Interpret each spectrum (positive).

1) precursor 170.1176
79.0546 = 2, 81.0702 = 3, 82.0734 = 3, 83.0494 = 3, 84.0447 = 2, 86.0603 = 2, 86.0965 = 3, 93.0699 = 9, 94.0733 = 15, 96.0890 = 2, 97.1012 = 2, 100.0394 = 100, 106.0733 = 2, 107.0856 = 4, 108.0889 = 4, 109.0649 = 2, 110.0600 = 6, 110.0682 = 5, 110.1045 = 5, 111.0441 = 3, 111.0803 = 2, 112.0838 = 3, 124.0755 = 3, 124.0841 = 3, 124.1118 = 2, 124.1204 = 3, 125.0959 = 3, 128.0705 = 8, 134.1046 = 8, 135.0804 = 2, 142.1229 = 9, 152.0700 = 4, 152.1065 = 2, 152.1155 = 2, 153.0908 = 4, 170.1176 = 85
Ion formula C9H16NO2+; adduct and structure open. Possibly formed in the source. RT 6.2 min.
Peak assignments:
- 93.0699 C7H9+ (C2H7NO2 lost)
- 100.0394 C4H6NO2+ (C5H10 lost)
- 107.0856 C8H11+ (CH5NO2 lost)
- 110.0600 C6H8NO+ (C3H8O lost)
- 128.0705 C6H10NO2+ (C3H6 lost)
- 142.1229 C8H16NO+ (CO lost)
- 170.1176 C9H16NO2+ precursor

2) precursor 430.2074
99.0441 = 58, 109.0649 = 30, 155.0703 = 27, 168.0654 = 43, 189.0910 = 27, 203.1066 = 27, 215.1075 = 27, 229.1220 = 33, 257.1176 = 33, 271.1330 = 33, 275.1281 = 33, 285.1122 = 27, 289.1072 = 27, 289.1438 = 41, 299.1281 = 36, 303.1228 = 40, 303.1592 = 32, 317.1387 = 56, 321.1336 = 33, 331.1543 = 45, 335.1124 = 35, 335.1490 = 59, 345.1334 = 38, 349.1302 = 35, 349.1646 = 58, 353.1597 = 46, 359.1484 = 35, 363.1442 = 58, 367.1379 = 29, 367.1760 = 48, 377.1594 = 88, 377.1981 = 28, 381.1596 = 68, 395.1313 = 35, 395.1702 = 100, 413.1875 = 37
Ion formula C20H32NO9+; adduct and structure open. RT 6.2 min.
Peak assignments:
- 99.0441 C5H7O2+
- 109.0649 C7H9O+
- 155.0703 C8H11O3+
- 168.0654 C8H10NO3+
- 189.0910 C12H13O2+
- 203.1066 C13H15O2+
- 215.1075 C14H15O2+
- 229.1220 C15H17O2+
- 271.1330 C17H19O3+
- 285.1122 C17H17O4+
- 289.1438 C17H21O4+
- 299.1281 C18H19O4+
- 303.1228 C17H19O5+
- 303.1592 C18H23O4+
- 317.1387 C18H21O5+
- 321.1336 C17H21O6+
- 331.1543 C19H23O5+ (CH9NO4 lost)
- 335.1124 C17H19O7+ (C3H13NO2 lost)
- 335.1490 C18H23O6+ (C2H9NO3 lost)
- 345.1334 C19H21O6+ (CH11NO3 lost)
- 349.1646 C19H25O6+ (CH7NO3 lost)
- 353.1597 C18H25O7+ (C2H7NO2 lost)
- 359.1484 C20H23O6+ (H9NO3 lost)
- 363.1442 C19H23O7+ (CH9NO2 lost)
- 367.1379 C18H23O8+ (C2H9NO lost)
- 367.1760 C19H27O7+ (CH5NO2 lost)
- 377.1594 C20H25O7+ (2 H2O + NH3 lost)
- 395.1702 C20H27O8+ (H2O + NH3 lost)

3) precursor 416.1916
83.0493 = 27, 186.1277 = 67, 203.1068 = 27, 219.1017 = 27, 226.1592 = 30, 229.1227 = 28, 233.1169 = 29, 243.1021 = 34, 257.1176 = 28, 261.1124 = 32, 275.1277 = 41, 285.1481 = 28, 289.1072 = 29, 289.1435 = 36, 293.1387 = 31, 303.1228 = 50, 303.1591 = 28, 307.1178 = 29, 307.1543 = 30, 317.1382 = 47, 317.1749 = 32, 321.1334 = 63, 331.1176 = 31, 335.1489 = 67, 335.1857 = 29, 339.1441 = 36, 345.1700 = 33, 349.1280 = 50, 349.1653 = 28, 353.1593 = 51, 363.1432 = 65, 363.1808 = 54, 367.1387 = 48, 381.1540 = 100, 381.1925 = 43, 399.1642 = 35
Ion formula C19H30NO9+; adduct and structure open. RT 6.1 min.
Peak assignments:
- 83.0493 C5H7O+
- 186.1277 C13H16N+
- 203.1068 C13H15O2+
- 219.1017 C13H15O3+
- 226.1592 C16H20N+
- 233.1169 C14H17O3+
- 257.1176 C16H17O3+
- 275.1277 C16H19O4+
- 285.1481 C18H21O3+
- 289.1072 C16H17O5+
- 289.1435 C17H21O4+
- 293.1387 C16H21O5+
- 303.1228 C17H19O5+
- 303.1591 C18H23O4+
- 307.1178 C16H19O6+
- 307.1543 C17H23O5+
- 317.1382 C18H21O5+ (CH9NO4 lost)
- 321.1334 C17H21O6+ (C2H9NO3 lost)
- 331.1176 C18H19O6+ (CH11NO3 lost)
- 335.1489 C18H23O6+ (CH7NO3 lost)
- 339.1441 C17H23O7+ (C2H7NO2 lost)
- 349.1280 C18H21O7+ (CH9NO2 lost)
- 353.1593 C18H25O7+ (CH5NO2 lost)
- 363.1432 C19H23O7+ (2 H2O + NH3 lost)
- 367.1387 C18H23O8+ (CH7NO lost)
- 381.1540 C19H25O8+ (H2O + NH3 lost)
- 399.1642 C19H27O9+ (NH3 lost)

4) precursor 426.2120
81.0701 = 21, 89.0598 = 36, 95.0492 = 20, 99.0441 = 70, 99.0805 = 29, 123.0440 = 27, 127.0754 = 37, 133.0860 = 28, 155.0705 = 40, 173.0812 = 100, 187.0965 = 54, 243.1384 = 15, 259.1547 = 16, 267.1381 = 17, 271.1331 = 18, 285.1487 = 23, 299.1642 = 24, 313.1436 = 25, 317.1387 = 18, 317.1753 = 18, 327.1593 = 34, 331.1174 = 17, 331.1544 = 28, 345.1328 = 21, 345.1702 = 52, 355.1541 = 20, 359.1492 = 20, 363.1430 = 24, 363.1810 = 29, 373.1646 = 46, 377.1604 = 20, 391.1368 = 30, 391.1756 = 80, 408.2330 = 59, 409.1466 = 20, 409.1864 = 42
Ion C21H32NO8+, likely [M+NH4]+ of C21H28O8; structure open. RT 6.2 min.
Peak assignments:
- 81.0701 C6H9+
- 89.0598 C4H9O2+
- 95.0492 C6H7O+
- 99.0441 C5H7O2+
- 99.0805 C6H11O+
- 123.0440 C7H7O2+
- 127.0754 C7H11O2+
- 133.0860 C6H13O3+
- 155.0705 C8H11O3+
- 173.0812 C8H13O4+
- 187.0965 C9H15O4+
- 243.1384 C16H19O2+
- 259.1547 C13H23O5+
- 267.1381 C18H19O2+
- 285.1487 C18H21O3+
- 299.1642 C19H23O3+
- 313.1436 C19H21O4+
- 317.1387 C18H21O5+
- 317.1753 C19H25O4+
- 327.1593 C20H23O4+ (CH9NO4 lost)
- 331.1174 C18H19O6+ (C3H13NO2 lost)
- 331.1544 C19H23O5+ (C2H9NO3 lost)
- 345.1328 C19H21O6+ (C2H11NO2 lost)
- 345.1702 C20H25O5+ (CH7NO3 lost)
- 355.1541 C21H23O5+ (H9NO3 lost)
- 359.1492 C20H23O6+ (CH9NO2 lost)
- 363.1430 C19H23O7+ (C2H9NO lost)
- 363.1810 C20H27O6+ (CH5NO2 lost)
- 373.1646 C21H25O6+ (2 H2O + NH3 lost)
- 377.1604 C20H25O7+ (CH7NO lost)
- 391.1756 C21H27O7+ (H2O + NH3 lost)
- 409.1864 C21H29O8+ (NH3 lost)

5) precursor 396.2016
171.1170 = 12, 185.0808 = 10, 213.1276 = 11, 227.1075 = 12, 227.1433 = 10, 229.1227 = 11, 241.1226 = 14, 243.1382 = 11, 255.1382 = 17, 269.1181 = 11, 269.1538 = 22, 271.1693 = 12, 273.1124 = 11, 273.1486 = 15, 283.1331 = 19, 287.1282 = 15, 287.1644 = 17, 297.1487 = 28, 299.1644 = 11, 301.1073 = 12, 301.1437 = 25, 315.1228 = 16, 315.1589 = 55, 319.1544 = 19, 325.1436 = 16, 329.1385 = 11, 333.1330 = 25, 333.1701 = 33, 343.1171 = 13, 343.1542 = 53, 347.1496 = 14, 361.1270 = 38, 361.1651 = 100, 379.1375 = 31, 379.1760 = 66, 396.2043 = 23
Ion C20H30NO7+, likely [M+NH4]+ of C20H26O7; structure open. RT 6.2 min.
Peak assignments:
- 171.1170 C13H15+
- 185.0808 C9H13O4+
- 213.1276 C15H17O+
- 227.1433 C16H19O+
- 229.1227 C15H17O2+
- 243.1382 C16H19O2+
- 255.1382 C17H19O2+
- 269.1181 C17H17O3+
- 269.1538 C18H21O2+
- 271.1693 C18H23O2+
- 273.1486 C17H21O3+
- 283.1331 C18H19O3+
- 287.1282 C17H19O4+
- 287.1644 C18H23O3+
- 297.1487 C19H21O3+ (CH9NO4 lost)
- 299.1644 C19H23O3+ (CH7NO4 lost)
- 301.1073 C17H17O5+ (C3H13NO2 lost)
- 301.1437 C18H21O4+ (C2H9NO3 lost)
- 315.1228 C18H19O5+ (C2H11NO2 lost)
- 315.1589 C19H23O4+ (CH7NO3 lost)
- 319.1544 C18H23O5+ (C2H7NO2 lost)
- 325.1436 C20H21O4+ (H9NO3 lost)
- 329.1385 C19H21O5+ (CH9NO2 lost)
- 333.1330 C18H21O6+ (C2H9NO lost)
- 333.1701 C19H25O5+ (CH5NO2 lost)
- 343.1542 C20H23O5+ (2 H2O + NH3 lost)
- 347.1496 C19H23O6+ (CH7NO lost)
- 361.1651 C20H25O6+ (H2O + NH3 lost)
- 379.1760 C20H27O7+ (NH3 lost)
- 396.2043 C20H30NO7+ precursor

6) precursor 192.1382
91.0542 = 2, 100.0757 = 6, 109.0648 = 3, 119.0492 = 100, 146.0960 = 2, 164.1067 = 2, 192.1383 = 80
Ion formula C12H18NO+; adduct and structure open. Likely class: Benzene and substituted derivatives. RT 6.1 min.
Peak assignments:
- 100.0757 C5H10NO+ (C7H8 lost)
- 119.0492 C8H7O+ (C4H11N lost)
- 192.1383 C12H18NO+ precursor

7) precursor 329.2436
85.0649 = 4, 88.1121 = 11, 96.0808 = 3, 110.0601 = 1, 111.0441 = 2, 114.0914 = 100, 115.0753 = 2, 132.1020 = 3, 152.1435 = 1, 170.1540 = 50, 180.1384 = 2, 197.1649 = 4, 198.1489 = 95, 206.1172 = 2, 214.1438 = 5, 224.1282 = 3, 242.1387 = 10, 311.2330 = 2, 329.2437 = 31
Ion C17H33N2O4+, likely [M+H]+ of C17H32N2O4; structure open. RT 6.2 min.
Candidates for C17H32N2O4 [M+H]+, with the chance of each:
- 21% CCCCCNC(=O)CCCCC(=O)NCCCCCC(=O)O (in silico)
- 79% other
Peak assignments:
- 88.1121 C5H14N+
- 114.0914 C6H12NO+
- 170.1540 C10H20NO+
- 197.1649 C11H21N2O+
- 198.1489 C11H20NO2+
- 214.1438 C11H20NO3+
- 242.1387 C12H20NO4+ (C5H13N lost)
- 329.2437 C17H33N2O4+ precursor

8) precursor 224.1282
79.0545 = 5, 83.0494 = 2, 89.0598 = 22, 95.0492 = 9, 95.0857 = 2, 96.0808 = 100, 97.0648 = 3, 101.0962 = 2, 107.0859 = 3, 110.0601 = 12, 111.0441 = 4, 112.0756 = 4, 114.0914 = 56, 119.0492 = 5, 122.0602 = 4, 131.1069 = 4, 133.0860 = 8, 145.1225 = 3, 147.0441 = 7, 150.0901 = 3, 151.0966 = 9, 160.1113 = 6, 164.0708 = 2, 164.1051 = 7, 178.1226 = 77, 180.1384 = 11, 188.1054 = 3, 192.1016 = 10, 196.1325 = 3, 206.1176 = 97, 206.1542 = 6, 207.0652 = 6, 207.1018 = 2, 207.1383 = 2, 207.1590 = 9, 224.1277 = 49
Ion formula C12H18NO3+; adduct and structure open. RT 6.2 min.
Peak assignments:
- 79.0545 C6H7+
- 95.0492 C6H7O+
- 96.0808 C6H10N+
- 110.0601 C6H8NO+
- 114.0914 C6H12NO+
- 119.0492 C8H7O+
- 147.0441 C9H7O2+ (C3H11NO lost)
- 160.1113 C11H14N+ (CH2O2 + H2O lost)
- 178.1226 C11H16NO+ (CH2O2 lost)
- 180.1384 C11H18NO+ (CO2 lost)
- 192.1016 C11H14NO2+ (CH4O lost)
- 206.1176 C12H16NO2+ (H2O lost)
- 224.1277 C12H18NO3+ precursor

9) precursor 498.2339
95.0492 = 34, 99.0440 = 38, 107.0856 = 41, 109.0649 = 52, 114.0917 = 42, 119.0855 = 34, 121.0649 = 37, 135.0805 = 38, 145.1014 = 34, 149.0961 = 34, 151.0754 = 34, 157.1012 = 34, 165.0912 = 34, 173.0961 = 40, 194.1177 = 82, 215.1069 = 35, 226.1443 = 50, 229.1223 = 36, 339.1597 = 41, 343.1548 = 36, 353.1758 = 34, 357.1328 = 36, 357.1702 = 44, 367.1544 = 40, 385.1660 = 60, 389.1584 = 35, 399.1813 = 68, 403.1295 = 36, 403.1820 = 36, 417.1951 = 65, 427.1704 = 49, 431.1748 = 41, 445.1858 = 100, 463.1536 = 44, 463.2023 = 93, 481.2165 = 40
Ion formula C24H36NO10+; adduct and structure open. RT 6.3 min.
Peak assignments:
- 95.0492 C6H7O+
- 99.0440 C5H7O2+
- 107.0856 C8H11+
- 109.0649 C7H9O+
- 119.0855 C9H11+
- 121.0649 C8H9O+
- 135.0805 C9H11O+
- 145.1014 C11H13+
- 149.0961 C10H13O+
- 151.0754 C9H11O2+
- 157.1012 C12H13+
- 165.0912 C10H13O2+
- 173.0961 C12H13O+
- 194.1177 C11H16NO2+
- 215.1069 C14H15O2+
- 226.1443 C12H20NO3+
- 229.1223 C15H17O2+
- 339.1597 C21H23O4+
- 353.1758 C22H25O4+
- 357.1702 C21H25O5+
- 367.1544 C22H23O5+
- 385.1660 C22H25O6+
- 399.1813 C23H27O6+ (CH9NO4 lost)
- 445.1858 C24H29O8+ (2 H2O + NH3 lost)

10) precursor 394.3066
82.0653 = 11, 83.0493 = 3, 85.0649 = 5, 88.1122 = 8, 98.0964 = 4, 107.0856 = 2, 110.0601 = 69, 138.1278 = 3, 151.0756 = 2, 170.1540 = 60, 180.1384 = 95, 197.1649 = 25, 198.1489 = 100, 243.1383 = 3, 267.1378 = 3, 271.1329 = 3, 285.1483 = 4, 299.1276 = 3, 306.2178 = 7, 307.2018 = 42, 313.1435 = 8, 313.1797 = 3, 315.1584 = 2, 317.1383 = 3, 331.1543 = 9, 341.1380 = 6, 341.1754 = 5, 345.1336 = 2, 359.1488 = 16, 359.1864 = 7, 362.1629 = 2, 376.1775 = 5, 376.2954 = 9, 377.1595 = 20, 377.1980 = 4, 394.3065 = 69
Ion formula C22H40N3O3+; adduct and structure open. RT 6.3 min.
Peak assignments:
- 82.0653 C5H8N+
- 85.0649 C5H9O+
- 88.1122 C5H14N+
- 110.0601 C6H8NO+
- 170.1540 C10H20NO+
- 180.1384 C11H18NO+
- 197.1649 C11H21N2O+
- 198.1489 C11H20NO2+
- 306.2178 C17H28N3O2+ (C5H12O lost)
- 307.2018 C17H27N2O3+ (C5H13N lost)
- 376.2954 C22H38N3O2+ (H2O lost)
- 394.3065 C22H40N3O3+ precursor

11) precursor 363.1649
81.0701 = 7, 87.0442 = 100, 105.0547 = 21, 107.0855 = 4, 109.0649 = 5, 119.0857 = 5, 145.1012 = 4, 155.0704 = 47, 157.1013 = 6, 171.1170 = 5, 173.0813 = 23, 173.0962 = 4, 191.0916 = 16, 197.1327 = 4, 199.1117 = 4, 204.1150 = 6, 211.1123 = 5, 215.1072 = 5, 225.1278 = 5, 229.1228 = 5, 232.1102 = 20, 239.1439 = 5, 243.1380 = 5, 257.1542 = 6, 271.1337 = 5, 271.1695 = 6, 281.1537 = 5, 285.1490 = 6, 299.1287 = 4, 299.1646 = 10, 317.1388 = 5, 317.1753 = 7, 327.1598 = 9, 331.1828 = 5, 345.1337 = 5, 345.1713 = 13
Ion C16H27O9+, likely [M+H]+ of C16H26O9; structure open. Likely class: Carboxylic acids and derivatives. RT 6.3 min.
Candidates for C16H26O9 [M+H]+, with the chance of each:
- 50% CC(O)CC(=O)OC(C)CC(=O)OC(C)CC(=O)OC(C)CC(=O)O
- 50% other
Peak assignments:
- 81.0701 C6H9+
- 87.0442 C4H7O2+
- 105.0547 C4H9O3+
- 107.0855 C8H11+
- 109.0649 C7H9O+
- 119.0857 C9H11+
- 145.1012 C11H13+
- 155.0704 C8H11O3+
- 157.1013 C12H13+
- 171.1170 C13H15+
- 173.0813 C8H13O4+
- 173.0962 C12H13O+
- 191.0916 C8H15O5+
- 197.1327 C15H17+
- 199.1117 C14H15O+
- 211.1123 C15H15O+
- 215.1072 C14H15O2+
- 229.1228 C15H17O2+
- 232.1102 C14H16O3+•

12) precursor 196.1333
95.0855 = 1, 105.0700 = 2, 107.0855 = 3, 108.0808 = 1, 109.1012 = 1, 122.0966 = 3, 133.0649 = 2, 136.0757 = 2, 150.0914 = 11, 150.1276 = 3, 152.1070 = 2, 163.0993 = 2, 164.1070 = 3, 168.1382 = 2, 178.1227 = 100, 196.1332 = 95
Ion formula C11H18NO2+; adduct and structure open. RT 6.1 min.
Peak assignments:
- 150.0914 C9H12NO+ (C2H6O lost)
- 178.1227 C11H16NO+ (H2O lost)
- 196.1332 C11H18NO2+ precursor

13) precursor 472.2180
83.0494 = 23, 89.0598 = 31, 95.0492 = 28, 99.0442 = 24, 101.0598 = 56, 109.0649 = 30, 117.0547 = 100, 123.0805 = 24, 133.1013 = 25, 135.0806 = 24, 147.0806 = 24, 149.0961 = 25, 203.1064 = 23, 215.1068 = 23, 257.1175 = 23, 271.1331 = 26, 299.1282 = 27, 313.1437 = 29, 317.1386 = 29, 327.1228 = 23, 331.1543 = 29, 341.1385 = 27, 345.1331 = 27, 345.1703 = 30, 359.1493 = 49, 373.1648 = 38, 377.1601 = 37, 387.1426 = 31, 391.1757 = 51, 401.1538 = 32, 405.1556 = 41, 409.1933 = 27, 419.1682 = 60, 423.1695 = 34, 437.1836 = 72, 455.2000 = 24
Ion formula C22H34NO10+; adduct and structure open. RT 6.2 min.
Peak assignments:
- 83.0494 C5H7O+
- 89.0598 C4H9O2+
- 95.0492 C6H7O+
- 99.0442 C5H7O2+
- 101.0598 C5H9O2+
- 109.0649 C7H9O+
- 117.0547 C5H9O3+
- 123.0805 C8H11O+
- 133.1013 C10H13+
- 135.0806 C9H11O+
- 147.0806 C10H11O+
- 149.0961 C10H13O+
- 203.1064 C13H15O2+
- 215.1068 C14H15O2+
- 257.1175 C16H17O3+
- 313.1437 C19H21O4+
- 327.1228 C19H19O5+
- 331.1543 C19H23O5+
- 341.1385 C20H21O5+
- 345.1331 C19H21O6+
- 345.1703 C20H25O5+
- 359.1493 C20H23O6+
- 373.1648 C21H25O6+ (CH9NO4 lost)
- 377.1601 C20H25O7+ (C2H9NO3 lost)
- 391.1757 C21H27O7+ (CH7NO3 lost)
- 405.1556 C21H25O8+ (CH9NO2 lost)

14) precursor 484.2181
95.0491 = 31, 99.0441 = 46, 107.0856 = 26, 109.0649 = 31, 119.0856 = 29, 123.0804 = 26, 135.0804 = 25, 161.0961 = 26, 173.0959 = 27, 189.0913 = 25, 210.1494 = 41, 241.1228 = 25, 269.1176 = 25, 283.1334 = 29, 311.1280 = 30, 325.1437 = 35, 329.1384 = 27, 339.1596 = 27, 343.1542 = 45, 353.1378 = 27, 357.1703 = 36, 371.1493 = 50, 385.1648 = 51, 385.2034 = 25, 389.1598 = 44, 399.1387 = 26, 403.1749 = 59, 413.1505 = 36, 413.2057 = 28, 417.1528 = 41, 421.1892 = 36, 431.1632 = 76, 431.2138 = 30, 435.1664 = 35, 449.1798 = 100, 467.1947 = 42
Ion formula C23H34NO10+; adduct and structure open. RT 6.3 min.
Peak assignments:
- 95.0491 C6H7O+
- 99.0441 C5H7O2+
- 107.0856 C8H11+
- 109.0649 C7H9O+
- 119.0856 C9H11+
- 123.0804 C8H11O+
- 135.0804 C9H11O+
- 161.0961 C11H13O+
- 173.0959 C12H13O+
- 189.0913 C12H13O2+
- 210.1494 C12H20NO2+
- 241.1228 C16H17O2+
- 325.1437 C20H21O4+
- 339.1596 C21H23O4+
- 343.1542 C20H23O5+
- 353.1378 C21H21O5+
- 357.1703 C21H25O5+
- 371.1493 C21H23O6+
- 385.1648 C22H25O6+ (CH9NO4 lost)
- 389.1598 C21H25O7+ (C2H9NO3 lost)
- 403.1749 C22H27O7+ (CH7NO3 lost)
- 413.2057 C20H31NO8+•
- 431.2138 C20H33NO9+•
- 435.1664 C22H27O9+ (CH7NO lost)
- 449.1798 C23H29O9+ (H2O + NH3 lost)

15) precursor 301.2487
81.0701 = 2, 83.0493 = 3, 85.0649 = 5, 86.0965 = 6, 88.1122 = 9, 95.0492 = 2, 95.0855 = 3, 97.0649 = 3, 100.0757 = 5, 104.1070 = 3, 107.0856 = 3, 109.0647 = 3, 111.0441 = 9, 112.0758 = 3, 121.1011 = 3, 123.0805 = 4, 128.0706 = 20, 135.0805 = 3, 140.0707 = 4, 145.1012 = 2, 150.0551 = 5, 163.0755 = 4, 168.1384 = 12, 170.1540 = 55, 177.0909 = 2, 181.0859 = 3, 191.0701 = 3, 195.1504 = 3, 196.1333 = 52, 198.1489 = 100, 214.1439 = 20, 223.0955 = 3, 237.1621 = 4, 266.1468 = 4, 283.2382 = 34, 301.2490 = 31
Ion C16H33N2O3+, likely [M+H]+ of C16H32N2O3; structure open. RT 6.1 min.
Peak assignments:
- 85.0649 C5H9O+
- 86.0965 C5H12N+
- 88.1122 C5H14N+
- 100.0757 C5H10NO+
- 111.0441 C6H7O2+
- 128.0706 C6H10NO2+
- 168.1384 C10H18NO+
- 170.1540 C10H20NO+
- 198.1489 C11H20NO2+
- 214.1439 C11H20NO3+ (C5H13N lost)
- 283.2382 C16H31N2O2+ (H2O lost)
- 301.2490 C16H33N2O3+ precursor

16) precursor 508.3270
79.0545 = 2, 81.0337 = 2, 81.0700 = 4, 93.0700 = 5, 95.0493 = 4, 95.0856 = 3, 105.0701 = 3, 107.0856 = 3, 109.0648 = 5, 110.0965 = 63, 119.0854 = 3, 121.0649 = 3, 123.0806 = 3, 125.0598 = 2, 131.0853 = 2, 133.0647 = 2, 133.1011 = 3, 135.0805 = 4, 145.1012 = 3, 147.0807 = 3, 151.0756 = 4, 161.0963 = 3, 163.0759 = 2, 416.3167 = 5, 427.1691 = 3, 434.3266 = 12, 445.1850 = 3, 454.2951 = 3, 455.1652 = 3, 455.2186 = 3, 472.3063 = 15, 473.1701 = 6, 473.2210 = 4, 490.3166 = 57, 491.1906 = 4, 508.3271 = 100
Ion formula C28H46NO7+; adduct and structure open. RT 6.2 min.
Peak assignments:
- 81.0700 C6H9+
- 93.0700 C7H9+
- 95.0493 C6H7O+
- 95.0856 C7H11+
- 105.0701 C8H9+
- 107.0856 C8H11+
- 109.0648 C7H9O+
- 110.0965 C7H12N+
- 119.0854 C9H11+
- 121.0649 C8H9O+
- 123.0806 C8H11O+
- 133.1011 C10H13+
- 135.0805 C9H11O+
- 145.1012 C11H13+
- 151.0756 C9H11O2+
- 161.0963 C11H13O+
- 416.3167 C26H42NO3+ (C2H4O4 lost)
- 434.3266 C26H44NO4+ (C2H2O3 lost)
- 454.2951 C28H40NO4+ (3 H2O lost)
- 472.3063 C28H42NO5+ (2 H2O lost)
- 490.3166 C28H44NO6+ (H2O lost)
- 508.3271 C28H46NO7+ precursor

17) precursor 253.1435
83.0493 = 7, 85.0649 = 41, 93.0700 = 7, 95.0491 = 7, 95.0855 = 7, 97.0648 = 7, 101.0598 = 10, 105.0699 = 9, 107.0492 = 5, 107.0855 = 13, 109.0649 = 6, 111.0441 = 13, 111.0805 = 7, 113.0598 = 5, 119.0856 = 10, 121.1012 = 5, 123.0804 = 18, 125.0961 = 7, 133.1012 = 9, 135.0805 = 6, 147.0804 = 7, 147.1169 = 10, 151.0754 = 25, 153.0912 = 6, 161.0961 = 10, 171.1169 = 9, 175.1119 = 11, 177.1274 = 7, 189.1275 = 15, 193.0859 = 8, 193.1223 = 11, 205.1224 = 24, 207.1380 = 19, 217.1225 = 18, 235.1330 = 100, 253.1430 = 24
Ion C14H21O4+, likely [M+H]+ of C14H20O4; structure open. RT 6.2 min.
Peak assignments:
- 83.0493 C5H7O+
- 85.0649 C5H9O+
- 93.0700 C7H9+
- 95.0491 C6H7O+
- 95.0855 C7H11+
- 97.0648 C6H9O+
- 101.0598 C5H9O2+
- 105.0699 C8H9+
- 107.0492 C7H7O+
- 107.0855 C8H11+
- 109.0649 C7H9O+
- 111.0441 C6H7O2+
- 111.0805 C7H11O+
- 113.0598 C6H9O2+
- 119.0856 C9H11+
- 121.1012 C9H13+
- 123.0804 C8H11O+
- 125.0961 C8H13O+
- 133.1012 C10H13+
- 135.0805 C9H11O+
- 147.0804 C10H11O+
- 147.1169 C11H15+
- 151.0754 C9H11O2+
- 153.0912 C9H13O2+
- 161.0961 C11H13O+ (C3H8O3 lost)
- 171.1169 C13H15+ (CH6O4 lost)
- 175.1119 C12H15O+ (C2H6O3 lost)
- 177.1274 C12H17O+ (C2H4O3 lost)
- 189.1275 C13H17O+ (CH2O2 + H2O lost)
- 193.0859 C11H13O3+ (C3H8O lost)
- 193.1223 C12H17O2+ (C2H4O2 lost)
- 205.1224 C13H17O2+ (CH4O2 lost)
- 207.1380 C13H19O2+ (CH2O2 lost)
- 217.1225 C14H17O2+ (2 H2O lost)
- 235.1330 C14H19O3+ (H2O lost)
- 253.1430 C14H21O4+ precursor

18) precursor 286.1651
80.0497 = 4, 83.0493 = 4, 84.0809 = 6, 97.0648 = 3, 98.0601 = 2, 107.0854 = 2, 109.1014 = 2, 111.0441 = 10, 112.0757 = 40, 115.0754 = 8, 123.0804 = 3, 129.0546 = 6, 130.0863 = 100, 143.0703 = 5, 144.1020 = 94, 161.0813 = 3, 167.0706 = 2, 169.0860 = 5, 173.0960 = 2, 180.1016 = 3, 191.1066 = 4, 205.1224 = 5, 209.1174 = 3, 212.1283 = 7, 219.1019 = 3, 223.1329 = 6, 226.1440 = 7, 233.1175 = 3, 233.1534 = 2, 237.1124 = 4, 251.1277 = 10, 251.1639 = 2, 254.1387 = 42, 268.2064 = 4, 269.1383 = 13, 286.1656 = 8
Ion formula C14H24NO5+; adduct and structure open. RT 6.3 min.
Peak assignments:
- 80.0497 C5H6N+
- 84.0809 C5H10N+
- 111.0441 C6H7O2+
- 112.0757 C6H10NO+
- 115.0754 C6H11O2+
- 129.0546 C6H9O3+
- 130.0863 C6H12NO2+
- 143.0703 C7H11O3+
- 144.1020 C7H14NO2+
- 169.0860 C9H13O3+
- 191.1066 C12H15O2+ (C2H9NO3 lost)
- 205.1224 C13H17O2+ (CH7NO3 lost)
- 212.1283 C11H18NO3+ (C3H6O2 lost)
- 223.1329 C13H19O3+ (CH5NO2 lost)
- 226.1440 C12H20NO3+ (C2H4O2 lost)
- 237.1124 C13H17O4+ (CH7NO lost)
- 251.1277 C14H19O4+ (H2O + NH3 lost)
- 254.1387 C13H20NO4+ (CH4O lost)
- 269.1383 C14H21O5+ (NH3 lost)
- 286.1656 C14H24NO5+ precursor

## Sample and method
Source given for the study: environmental samples
Acquired on: Q Exactive
Study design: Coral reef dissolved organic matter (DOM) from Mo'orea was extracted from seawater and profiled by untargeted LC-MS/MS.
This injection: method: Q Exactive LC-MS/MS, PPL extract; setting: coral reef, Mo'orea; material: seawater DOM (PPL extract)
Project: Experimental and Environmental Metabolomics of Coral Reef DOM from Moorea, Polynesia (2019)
